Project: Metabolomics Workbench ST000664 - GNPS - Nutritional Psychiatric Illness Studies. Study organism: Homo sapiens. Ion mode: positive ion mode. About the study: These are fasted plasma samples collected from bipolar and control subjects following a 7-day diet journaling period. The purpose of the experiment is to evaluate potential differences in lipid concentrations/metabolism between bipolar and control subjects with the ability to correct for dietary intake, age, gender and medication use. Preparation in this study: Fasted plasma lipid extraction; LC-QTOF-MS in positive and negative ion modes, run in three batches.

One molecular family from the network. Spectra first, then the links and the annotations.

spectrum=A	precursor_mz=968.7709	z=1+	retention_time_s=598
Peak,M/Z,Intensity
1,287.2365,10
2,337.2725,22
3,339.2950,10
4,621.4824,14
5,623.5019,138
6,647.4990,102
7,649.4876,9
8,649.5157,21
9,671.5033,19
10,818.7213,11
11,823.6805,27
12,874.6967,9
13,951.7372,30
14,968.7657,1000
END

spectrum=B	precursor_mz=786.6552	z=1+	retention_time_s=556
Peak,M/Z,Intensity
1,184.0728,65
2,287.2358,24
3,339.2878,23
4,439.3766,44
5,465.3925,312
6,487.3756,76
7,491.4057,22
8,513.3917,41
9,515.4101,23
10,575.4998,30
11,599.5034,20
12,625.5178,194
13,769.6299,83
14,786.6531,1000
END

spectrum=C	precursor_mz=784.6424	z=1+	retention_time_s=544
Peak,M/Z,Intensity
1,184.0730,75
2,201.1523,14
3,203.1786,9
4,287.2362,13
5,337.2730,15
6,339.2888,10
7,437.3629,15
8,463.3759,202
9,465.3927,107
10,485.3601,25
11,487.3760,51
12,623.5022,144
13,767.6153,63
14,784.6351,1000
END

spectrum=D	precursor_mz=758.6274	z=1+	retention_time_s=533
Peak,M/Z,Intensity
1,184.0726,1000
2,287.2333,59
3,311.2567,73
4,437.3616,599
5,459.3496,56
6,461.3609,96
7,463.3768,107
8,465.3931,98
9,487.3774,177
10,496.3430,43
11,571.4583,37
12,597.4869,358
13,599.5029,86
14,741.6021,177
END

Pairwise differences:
C vs D: delta m/z 26.0150, +C2H2
B vs D: delta m/z 28.0278, +C2H4
A vs C: delta m/z 184.1285, +C14H16

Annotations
D: [M+NH4]+ of TG 44:5, C47H80O6 (rule-based lipid annotation).
C: [M+NH4]+ of TG 46:6, C49H82O6 (rule-based lipid annotation). Only the total of carbons and double bonds is known.
B: [M+NH4]+ of TG 46:5, C49H84O6 (rule-based lipid annotation). Sum composition; the individual chains are not resolved.
A: Composition C63H102NO6+; not identified further. Class: Glycerolipids. Estimated probability 1.00.
